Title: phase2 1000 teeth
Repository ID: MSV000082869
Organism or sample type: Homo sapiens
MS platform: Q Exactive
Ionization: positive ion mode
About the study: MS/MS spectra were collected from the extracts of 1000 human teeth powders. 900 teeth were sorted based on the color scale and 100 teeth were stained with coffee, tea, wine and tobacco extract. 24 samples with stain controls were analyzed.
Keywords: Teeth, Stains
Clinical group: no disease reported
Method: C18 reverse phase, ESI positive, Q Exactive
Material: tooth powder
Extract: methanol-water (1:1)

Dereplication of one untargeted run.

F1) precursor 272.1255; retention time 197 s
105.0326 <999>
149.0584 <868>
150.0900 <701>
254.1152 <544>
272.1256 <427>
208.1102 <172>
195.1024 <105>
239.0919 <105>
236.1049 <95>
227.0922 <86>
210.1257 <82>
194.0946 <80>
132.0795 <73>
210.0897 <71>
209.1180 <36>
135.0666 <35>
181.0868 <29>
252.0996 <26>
Ion C16H18NO3+, likely [M+H]+ of C16H17NO3; structure open. Class: Benzene and substituted derivatives. Estimated probability 0.95.
Fragment ions: 105.0326 C7H5O+; 132.0795 C9H10N+; 149.0584 C9H9O2+; 150.0900 C9H12NO+; 194.0946 C14H12N+; 195.1024 C14H13N+•; 208.1102 C15H14N+; 210.0897 C14H12NO+; 210.1257 C15H16N+; 236.1049 C16H14NO+; 239.0919 C15H13NO2+•; 254.1152 C16H16NO2+; 272.1256 precursor

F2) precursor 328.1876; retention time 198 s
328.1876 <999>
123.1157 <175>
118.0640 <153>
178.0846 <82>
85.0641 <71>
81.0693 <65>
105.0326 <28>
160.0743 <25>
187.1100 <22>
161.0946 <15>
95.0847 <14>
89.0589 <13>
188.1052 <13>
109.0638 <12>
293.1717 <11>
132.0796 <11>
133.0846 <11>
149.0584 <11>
Ion formula C20H26NO3+; adduct and structure open. Estimated probability 0.94.
Fragment ions: 81.0693 C6H9+; 85.0641 C5H9O+; 95.0847 C7H11+; 105.0326 C7H5O+; 109.0638 C7H9O+; 118.0640 C8H8N+; 123.1157 C9H15+; 132.0796 C9H10N+; 149.0584 C9H9O2+; 160.0743 C10H10NO+; 161.0946 C11H13O+; 178.0846 C10H12NO2+; 187.1100 C13H15O+; 188.1052 C12H14NO+; 328.1876 precursor

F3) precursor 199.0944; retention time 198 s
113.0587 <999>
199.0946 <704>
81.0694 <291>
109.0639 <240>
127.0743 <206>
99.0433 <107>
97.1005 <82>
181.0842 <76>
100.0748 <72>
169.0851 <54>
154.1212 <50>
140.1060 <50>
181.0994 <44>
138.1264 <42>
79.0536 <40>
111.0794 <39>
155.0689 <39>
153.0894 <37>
Ion formula C10H15O4+; adduct and structure open. Estimated probability 1.00.
Fragment ions: 79.0536 C6H7+; 81.0694 C6H9+; 97.1005 C7H13+; 99.0433 C5H7O2+; 109.0639 C7H9O+; 113.0587 C6H9O2+; 127.0743 C7H11O2+; 169.0851 C9H13O3+; 181.0842 C10H13O3+; 199.0946 precursor

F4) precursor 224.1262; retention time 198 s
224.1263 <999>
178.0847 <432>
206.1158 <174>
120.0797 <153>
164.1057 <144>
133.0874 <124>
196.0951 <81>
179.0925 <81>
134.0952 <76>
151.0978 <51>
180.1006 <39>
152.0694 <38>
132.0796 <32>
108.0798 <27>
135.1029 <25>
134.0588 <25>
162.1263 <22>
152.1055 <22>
Ion formula C12H18NO3+; adduct and structure open. Class: Benzene and substituted derivatives. Estimated probability 1.00.
Fragment ions: 108.0798 C7H10N+; 120.0797 C8H10N+; 132.0796 C9H10N+; 134.0588 C8H8NO+; 134.0952 C9H12N+; 151.0978 C9H13NO+•; 152.0694 C8H10NO2+; 152.1055 C9H14NO+; 162.1263 C11H16N+; 164.1057 C10H14NO+; 178.0847 C10H12NO2+; 179.0925 C10H13NO2+•; 180.1006 C10H14NO2+; 196.0951 C10H14NO3+; 206.1158 C12H16NO2+; 224.1263 precursor

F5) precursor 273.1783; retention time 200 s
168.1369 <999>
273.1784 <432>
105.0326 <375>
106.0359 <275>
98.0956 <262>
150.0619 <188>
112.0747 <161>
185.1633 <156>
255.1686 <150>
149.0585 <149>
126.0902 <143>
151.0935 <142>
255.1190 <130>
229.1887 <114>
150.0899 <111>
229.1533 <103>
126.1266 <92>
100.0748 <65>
Ion formula C13H25N2O4+; adduct and structure open. Estimated probability 1.00.
Fragment ions: 98.0956 C6H12N+; 100.0748 C5H10NO+; 105.0326 C7H5O+; 112.0747 C6H10NO+; 126.0902 C7H12NO+; 126.1266 C8H16N+; 149.0585 C9H9O2+; 150.0899 C9H12NO+; 168.1369 C10H18NO+; 185.1633 C10H21N2O+; 229.1533 C11H21N2O3+; 229.1887 C12H25N2O2+; 255.1686 C13H23N2O3+; 273.1784 precursor

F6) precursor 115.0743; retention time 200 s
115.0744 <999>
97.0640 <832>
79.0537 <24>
Ion formula C6H11O2+; adduct and structure open. Estimated probability 1.00.
Fragment ions: 97.0640 C6H9O+; 115.0744 precursor

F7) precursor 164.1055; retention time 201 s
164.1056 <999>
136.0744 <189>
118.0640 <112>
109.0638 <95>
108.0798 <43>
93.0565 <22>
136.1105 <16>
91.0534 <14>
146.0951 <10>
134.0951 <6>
Ion formula C10H14NO+; adduct and structure open. Class: Benzene and substituted derivatives. Estimated probability 1.00.
Fragment ions: 91.0534 C7H7+; 93.0565 C6H7N+•; 108.0798 C7H10N+; 109.0638 C7H9O+; 118.0640 C8H8N+; 136.0744 C8H10NO+; 136.1105 C9H14N+; 146.0951 C10H12N+; 164.1056 precursor

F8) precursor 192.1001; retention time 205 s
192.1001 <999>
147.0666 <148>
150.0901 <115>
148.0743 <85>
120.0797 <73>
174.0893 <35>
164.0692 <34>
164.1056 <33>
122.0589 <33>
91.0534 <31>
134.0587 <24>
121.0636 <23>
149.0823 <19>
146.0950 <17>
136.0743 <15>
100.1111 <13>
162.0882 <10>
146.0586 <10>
Ion formula C11H14NO2+; adduct and structure open. Estimated probability 0.99.
Fragment ions: 91.0534 C7H7+; 120.0797 C8H10N+; 121.0636 C8H9O+; 122.0589 C7H8NO+; 134.0587 C8H8NO+; 136.0743 C8H10NO+; 146.0586 C9H8NO+; 146.0950 C10H12N+; 147.0666 C9H9NO+•; 148.0743 C9H10NO+; 149.0823 C9H11NO+•; 150.0901 C9H12NO+; 164.0692 C9H10NO2+; 164.1056 C10H14NO+; 174.0893 C11H12NO+; 192.1001 precursor

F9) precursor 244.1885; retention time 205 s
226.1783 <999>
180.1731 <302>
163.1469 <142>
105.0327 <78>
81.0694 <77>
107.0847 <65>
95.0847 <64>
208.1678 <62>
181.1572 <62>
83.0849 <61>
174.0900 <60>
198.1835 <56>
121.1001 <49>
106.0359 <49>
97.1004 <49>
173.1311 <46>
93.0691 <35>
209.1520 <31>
Ion C13H26NO3+, likely [M+H]+ of C13H25NO3; structure open. Class: Fatty Acyls. Estimated probability 0.97.
Fragment ions: 81.0694 C6H9+; 83.0849 C6H11+; 95.0847 C7H11+; 97.1004 C7H13+; 105.0327 C7H5O+; 107.0847 C8H11+; 121.1001 C9H13+; 163.1469 C12H19+; 173.1311 C13H17+; 180.1731 C12H22N+; 181.1572 C12H21O+; 198.1835 C12H24NO+; 208.1678 C13H22NO+; 226.1783 C13H24NO2+
Structure candidates for C13H25NO3 [M+H]+, most likely first: 13-amino-13-oxotridecanoic acid, NC(=O)CCCCCCCCCCCC(=O)O (in silico) (21%); other (79%)

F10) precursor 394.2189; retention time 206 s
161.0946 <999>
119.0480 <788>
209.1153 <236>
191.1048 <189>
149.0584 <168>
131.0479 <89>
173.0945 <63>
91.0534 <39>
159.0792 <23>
Ion formula C21H32NO6+; adduct and structure open. Class: Benzene and substituted derivatives. Estimated probability 0.99.
Fragment ions: 119.0480 C8H7O+; 131.0479 C9H7O+; 149.0584 C9H9O2+; 161.0946 C11H13O+; 173.0945 C12H13O+; 191.1048 C12H15O2+; 209.1153 C12H17O3+

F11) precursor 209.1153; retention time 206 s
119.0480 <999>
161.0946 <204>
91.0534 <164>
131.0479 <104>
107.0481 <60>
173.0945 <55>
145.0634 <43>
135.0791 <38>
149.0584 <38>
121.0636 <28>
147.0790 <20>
Ion formula C12H17O3+; adduct and structure open. Estimated probability 1.00.
Fragment ions: 91.0534 C7H7+; 107.0481 C7H7O+; 119.0480 C8H7O+; 131.0479 C9H7O+; 145.0634 C10H9O+; 161.0946 C11H13O+; 173.0945 C12H13O+

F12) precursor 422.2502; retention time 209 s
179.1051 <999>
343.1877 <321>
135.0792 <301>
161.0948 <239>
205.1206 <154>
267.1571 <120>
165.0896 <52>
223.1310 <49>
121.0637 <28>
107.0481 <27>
Ion C23H36NO6+, likely [M+NH4]+ of C23H32O6; structure open. Class: Benzene and substituted derivatives. Estimated probability 0.99.
Fragment ions: 135.0792 C9H11O+; 161.0948 C11H13O+; 165.0896 C10H13O2+; 179.1051 C11H15O2+; 205.1206 C13H17O2+; 223.1310 C13H19O3+; 267.1571 C15H23O4+; 343.1877 C21H27O4+
Structure candidates for C23H32O6 [M+NH4]+, most likely first: CC(C)(c1ccc(OCCO)cc1)c1ccc(OCCOCCOCCO)cc1 (in silico) (8%); CC(C)(c1ccc(OCCOCCO)cc1)c1ccc(OCCOCCO)cc1 (4%); CC(O)OCCOc1ccc(C(C)(C)c2ccc(OCCOC(C)O)cc2)cc1 (3%); other (85%)
